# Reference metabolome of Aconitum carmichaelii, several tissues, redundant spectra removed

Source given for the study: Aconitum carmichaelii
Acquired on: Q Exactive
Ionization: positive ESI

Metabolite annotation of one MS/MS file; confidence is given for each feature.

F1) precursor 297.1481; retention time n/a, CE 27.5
strong (>30%): 297.148 [precursor]
medium (5-30%): 55.055 [C4H7+] 57.071 [C4H9+] 67.055 [C5H7+] 69.071 [C5H9+] 81.070 [C6H9+] 83.086 [C6H11+] 93.070 [C7H9+] 121.101 [C9H13+] 233.153 251.143 [C18H19O+] 254.093 [C16H14O3+•] 268.109 [C17H16O3+•] 279.138 [C19H19O2+] 282.124 [C18H18O3+•]
weak (<5%): 57.034 [C3H5O+] 79.055 [C6H7+] 95.086 [C7H11+] 97.065 [C6H9O+] 97.102 [C7H13+] 107.086 [C8H11+] 109.101 [C8H13+] 127.112 [C8H15O+] 135.117 [C10H15+] 191.143 209.096 [C15H13O+] 237.090 [C16H13O2+] 267.101 [C17H15O3+]
Call: The ion is C19H21O3+. Likely class: Prenol lipids.

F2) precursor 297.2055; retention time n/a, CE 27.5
strong (>30%): 135.080 [C9H11O+] 191.143 [C13H19O+] 233.153 [C15H21O2+]
medium (5-30%): 55.055 [C4H7+] 67.055 [C5H7+] 69.071 [C5H9+] 79.055 [C6H7+] 81.070 [C6H9+] 83.086 [C6H11+] 93.070 [C7H9+] 95.086 [C7H11+] 97.065 [C6H9O+] 98.976 107.086 [C8H11+] 115.076 [C6H11O2+] 116.986 121.065 [C8H9O+] 121.101 [C9H13+] 123.080 [C8H11O+] 135.117 [C10H15+] 163.075 [C10H11O2+] 176.119 205.158 [C14H21O+] 215.143 [C15H19O+] 265.180 [C16H25O3+] 274.974 279.196 [C17H27O3+] 297.206 [precursor]
Call: Likely formula C17H28O4 ([M+H]+, ion C17H29O4+).

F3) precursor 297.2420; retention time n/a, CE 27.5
strong (>30%): 57.071 [C4H9+] 67.055 [C5H7+] 81.070 [C6H9+] 85.102 [C6H13+] 91.055 [C7H7+] 95.086 [C7H11+] 98.976 113.096 [C7H13O+] 116.986 133.101 [C10H13+] 149.132 [C11H17+] 191.143 233.153 274.974 279.232 [C18H31O2+] 292.984
medium (5-30%): 55.055 [C4H7+] 69.070 [C5H9+] 79.055 [C6H7+] 83.086 [C6H11+] 93.070 [C7H9+] 95.050 [C6H7O+] 105.070 [C8H9+] 107.086 [C8H11+] 134.996 135.080 [C9H11O+] 167.143 [C11H19O+] 261.220
Call: The ion is C18H33O3+.

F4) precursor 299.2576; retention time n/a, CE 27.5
strong (>30%): 57.071 [C4H9+] 71.086 [C5H11+] 95.086 [C7H11+] 299.258 [precursor]
medium (5-30%): 55.055 [C4H7+] 57.034 [C3H5O+] 67.055 [C5H7+] 69.071 [C5H9+] 81.070 [C6H9+] 83.086 [C6H11+] 85.102 [C6H13+] 97.102 [C7H13+] 109.101 [C8H13+] 123.117 [C9H15+] 225.221 [C15H29O+] 243.231 [C15H31O2+]
weak (<5%): 79.055 89.060 103.076 [C5H11O2+] 111.117 [C8H15+] 137.132
Call: The ion is C18H35O3+. Likely class: Glycerolipids.

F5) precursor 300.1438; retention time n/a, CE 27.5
strong (>30%): 121.065 [C8H9O+] 138.091 [C8H12NO+]
medium (5-30%): 69.034 [C4H5O+] 85.029 [C4H5O2+] 93.070 [C7H9+] 98.976 120.081 [C8H10N+] 121.085 [C5H13O3+]
weak (<5%): 59.050 97.029 [C5H5O2+] 116.986 282.133 [C14H20NO5+]
Call: Likely formula C14H21NO6 ([M+H]+, ion C14H22NO6+).
Chance of each structure for C14H21NO6 [M+H]+: NCCc1ccc(OC2OC(CO)C(O)C(O)C2O)cc1 (in silico) 15% | none of these 85%

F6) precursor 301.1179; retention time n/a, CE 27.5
strong (>30%): 255.112 [C15H15N2O2+]
medium (5-30%): 199.123 [C13H15N2+] 210.091 [C14H12NO+] 211.086 212.092 [C10H14NO4+] 227.117 [C14H15N2O+] 240.089 [C14H12N2O2+•] 241.097 [C14H13N2O2+] 283.107 [C16H15N2O3+] 301.118 [precursor]
weak (<5%): 213.101 256.116
Call: Likely formula C16H16N2O4 ([M+H]+, ion C16H17N2O4+).

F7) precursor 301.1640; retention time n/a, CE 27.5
strong (>30%): 57.034 [C3H5O+] 67.055 [C5H7+] 79.055 [C6H7+] 81.070 [C6H9+] 83.050 [C5H7O+] 91.055 [C7H7+] 93.070 [C7H9+] 95.050 [C6H7O+] 95.086 [C7H11+] 107.049 [C7H7O+] 107.086 [C8H11+] 111.044 [C6H7O2+] 117.070 [C9H9+] 119.086 [C9H11+] 121.101 [C9H13+] 135.117 [C10H15+] 137.023 [C7H5O3+] 145.101 [C11H13+] 163.112 [C11H15O+] 166.050 173.096 [C12H13O+] 181.122 [C11H17O2+] 191.106 [C12H15O2+] 301.164 [precursor]
medium (5-30%): 55.055 [C4H7+] 81.034 [C5H5O+] 97.065 [C6H9O+] 259.107
Call: Level 4: C15H24O6 | [M+H]+.

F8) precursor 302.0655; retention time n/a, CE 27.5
strong (>30%): 166.050 [C8H8NO3+] 302.065 [precursor]
medium (5-30%): 137.023 [C7H5O3+] 138.055 [C7H8NO2+] 192.029 [C9H6NO4+]
weak (<5%): 111.044 [C6H7O2+]
Call: The ion is C15H12NO6+.

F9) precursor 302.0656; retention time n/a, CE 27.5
strong (>30%): 137.023 [C7H5O3+] 166.050 [C8H8NO3+] 302.065 [precursor]
medium (5-30%): 123.032 [C6H5NO2+•] 151.026 [C7H5NO3+•] 169.037 [C7H7NO4+•] 192.029 [C9H6NO4+]
weak (<5%): 70.066 81.034 [C5H5O+] 95.037 110.060 112.076 127.039 195.016 269.032 287.042
Call: The ion is C15H12NO6+.

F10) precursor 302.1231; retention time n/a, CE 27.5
strong (>30%): 67.055 [C5H7+] 85.029 [C4H5O2+] 95.050 [C6H7O+] 97.029 [C5H5O2+] 112.076 [C6H10NO+] 140.070 [C7H10NO2+] 166.050 [C8H8NO3+] 182.081 [C9H12NO3+]
medium (5-30%): 69.034 [C4H5O+] 69.071 [C5H9+] 70.066 [C4H8N+] 81.034 [C5H5O+] 109.029 [C6H5O2+] 127.039 [C6H7O3+] 137.023 [C7H5O3+] 154.086 [C8H12NO2+] 164.071 [C9H10NO2+] 169.037 178.086 [C10H12NO2+] 206.081 [C11H12NO3+] 248.091 [C13H14NO4+]
weak (<5%): 58.066 [C3H8N+] 61.029 103.039 [C4H7O3+] 122.060 123.032 136.076 [C8H10NO+] 192.029
Call: The ion is C13H20NO7+.

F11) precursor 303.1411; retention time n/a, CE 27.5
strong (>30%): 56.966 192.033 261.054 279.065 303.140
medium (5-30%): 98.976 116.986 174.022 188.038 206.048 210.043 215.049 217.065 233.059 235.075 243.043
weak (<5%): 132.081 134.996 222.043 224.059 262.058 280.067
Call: Unassigned.

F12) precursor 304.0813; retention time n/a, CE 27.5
strong (>30%): 121.029 [C7H5O2+] 152.034 [C7H6NO3+]
medium (5-30%): 184.060 [C8H10NO4+] 272.055 [C14H10NO5+]
weak (<5%): 65.039 [C5H5+] 242.248
Call: Likely formula C15H13NO6 ([M+H]+, ion C15H14NO6+). Likely class: Benzene and substituted derivatives.

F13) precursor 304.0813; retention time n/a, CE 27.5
strong (>30%): 121.029 [C7H5O2+] 152.034 [C7H6NO3+]
medium (5-30%): 65.039 [C5H5+] 184.060 [C8H10NO4+] 272.055 [C14H10NO5+]
weak (<5%): 124.039
Call: Likely formula C15H13NO6 ([M+H]+, ion C15H14NO6+). Likely class: Benzene and substituted derivatives.

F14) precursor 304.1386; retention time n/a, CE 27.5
strong (>30%): 69.071 [C5H9+] 85.029 [C4H5O2+] 97.029 [C5H5O2+] 142.086 [C7H12NO2+] 184.097 [C9H14NO3+]
medium (5-30%): 60.045 [C2H6NO+] 69.034 [C4H5O+] 71.086 [C5H11+] 81.034 [C5H5O+] 86.024 [C3H4NO2+] 97.065 [C6H9O+] 109.029 [C6H5O2+] 114.091 [C6H12NO+] 127.039 [C6H7O3+] 136.039 [C7H6NO2+] 145.049 [C6H9O4+] 192.029 194.045 208.097 [C11H14NO3+] 250.107 [C13H16NO4+] 258.075 286.071
weak (<5%): 57.034 [C3H5O+] 61.029 [C2H5O2+] 103.039 [C4H7O3+] 166.050 [C8H8NO3+] 230.081 276.086
Call: The ion is C13H22NO7+.

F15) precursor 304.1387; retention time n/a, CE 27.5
strong (>30%): 69.071 [C5H9+] 85.029 [C4H5O2+] 97.029 [C5H5O2+] 142.086 [C7H12NO2+] 184.097 [C9H14NO3+]
medium (5-30%): 57.034 [C3H5O+] 58.066 [C3H8N+] 60.045 [C2H6NO+] 69.034 [C4H5O+] 71.086 [C5H11+] 81.034 [C5H5O+] 86.024 [C3H4NO2+] 97.065 [C6H9O+] 103.040 [C4H7O3+] 109.029 [C6H5O2+] 114.092 [C6H12NO+] 127.039 [C6H7O3+] 138.091 [C8H12NO+] 145.049 [C6H9O4+] 208.097 [C11H14NO3+] 250.107 [C13H16NO4+] 286.071
weak (<5%): 61.029 71.050 84.045 99.044 [C5H7O2+] 286.126 304.140 [precursor]
Call: The ion is C13H22NO7+.

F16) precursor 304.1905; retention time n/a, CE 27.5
strong (>30%): 152.070 [C8H10NO2+]
medium (5-30%): 110.036 125.060 [C7H9O2+] 137.047
weak (<5%): 69.071 304.190 [precursor]
Call: The ion is C18H26NO3+.

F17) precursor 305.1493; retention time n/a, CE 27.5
strong (>30%): 136.076 [C8H10NO+] 164.070 [C9H10NO2+]
medium (5-30%): 124.076 [C7H10NO+] 152.071 [C8H10NO2+] 182.081 [C9H12NO3+]
weak (<5%): 91.055 [C7H7+] 93.070 [C7H9+] 122.060 137.079 170.081 [C8H12NO3+] 287.138
Call: The ion is C16H21N2O4+. Likely class: Pyridines and derivatives.

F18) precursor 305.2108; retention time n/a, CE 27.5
strong (>30%): 79.055 [C6H7+] 81.070 [C6H9+] 91.055 [C7H7+] 93.070 [C7H9+] 105.070 [C8H9+] 119.086 [C9H11+] 273.184 [C18H25O2+] 305.211 [precursor]
medium (5-30%): 55.019 [C3H3O+] 55.055 [C4H7+] 67.055 [C5H7+] 83.086 [C6H11+] 95.050 [C6H7O+] 95.086 [C7H11+] 97.101 [C7H13+] 107.049 [C7H7O+] 107.086 [C8H11+] 117.070 [C9H9+] 121.065 [C8H9O+] 121.101 [C9H13+] 125.096 [C8H13O+] 129.070 [C10H9+] 131.085 [C10H11+] 135.080 [C9H11O+] 137.060 [C8H9O2+] 145.101 [C11H13+] 147.080 [C10H11O+] 161.096 [C11H13O+]
Call: The ion is C19H29O3+.

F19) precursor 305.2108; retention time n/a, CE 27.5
strong (>30%): 305.211 [precursor]
medium (5-30%): 55.055 [C4H7+] 67.055 [C5H7+] 69.071 [C5H9+] 79.055 [C6H7+] 81.070 [C6H9+] 91.055 [C7H7+] 93.070 [C7H9+] 95.086 [C7H11+] 105.070 [C8H9+] 107.086 [C8H11+] 109.065 [C7H9O+] 117.070 [C9H9+] 119.086 [C9H11+] 121.065 [C8H9O+] 131.086 [C10H11+] 133.101 [C10H13+] 135.080 [C9H11O+] 137.060 [C8H9O2+] 143.086 [C11H11+] 145.101 [C11H13+] 147.080 [C10H11O+] 147.117 [C11H15+] 161.096 [C11H13O+] 163.112 [C11H15O+] 175.112 [C12H15O+] 207.138 [C13H19O2+] 273.185 [C18H25O2+]
Call: The ion is C19H29O3+.

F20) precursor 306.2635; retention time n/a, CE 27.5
strong (>30%): 244.227 [C14H30NO2+] 306.263 [precursor]
medium (5-30%): 57.071 [C4H9+] 70.066 [C4H8N+] 88.076 [C4H10NO+] 102.092 [C5H12NO+] 132.102 [C6H14NO2+] 146.117 [C7H16NO2+] 200.201 [C12H26NO+]
weak (<5%): 58.066 [C3H8N+] 71.086 [C5H11+] 72.081 [C4H10N+] 84.081 [C5H10N+] 86.097 [C5H12N+] 156.174 [C10H22N+] 245.230 288.253
Call: The ion is C16H36NO4+.

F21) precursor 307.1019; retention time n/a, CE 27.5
strong (>30%): 69.034 [C4H5O+] 85.029 [C4H5O2+] 97.029 [C5H5O2+] 99.044 [C5H7O2+] 103.039 [C4H7O3+] 127.039 [C6H7O3+] 145.049 [C6H9O4+] 177.054 [C10H9O3+]
medium (5-30%): 53.039 [C4H5+] 57.034 [C3H5O+] 71.050 [C4H7O+] 81.034 [C5H5O+] 109.029 [C6H5O2+] 114.103 117.034 [C8H5O+] 145.028 [C9H5O2+] 163.060 [C6H11O5+] 187.060 [C8H11O5+]
weak (<5%): 61.029 72.081 73.029 205.070 [C8H13O6+] 290.149
Call: The ion is C12H19O9+.

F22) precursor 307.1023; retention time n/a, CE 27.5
strong (>30%): 85.029 [C4H5O2+] 99.044 [C5H7O2+] 103.039 [C4H7O3+] 127.039 [C6H7O3+]
medium (5-30%): 53.039 [C4H5+] 69.034 [C4H5O+] 71.050 [C4H7O+] 73.029 [C3H5O2+] 81.034 [C5H5O+] 97.029 [C5H5O2+] 109.029 [C6H5O2+] 145.049 [C6H9O4+] 163.060 [C6H11O5+] 177.055 [C10H9O3+] 187.060 [C8H11O5+] 205.070 [C8H13O6+]
weak (<5%): 57.034 [C3H5O+] 61.029 145.029 [C9H5O2+]
Call: The ion is C12H19O9+.
